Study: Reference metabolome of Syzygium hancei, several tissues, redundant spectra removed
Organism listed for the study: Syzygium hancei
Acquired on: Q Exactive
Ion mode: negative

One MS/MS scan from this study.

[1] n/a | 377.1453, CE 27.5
strong (>30%): 59.014 [C2H3O2-] 71.014 [C3H3O2-] 73.030 [C3H5O2-] 101.061 [C5H9O2-] 115.077 [C6H11O2-] 131.035 [C5H7O4-] 377.145 [C16H25O10- (precursor)]
medium (5-30%): 96.960 101.025 [C4H5O3-] 104.035
Assignment: Tentative composition C16H25O10-.
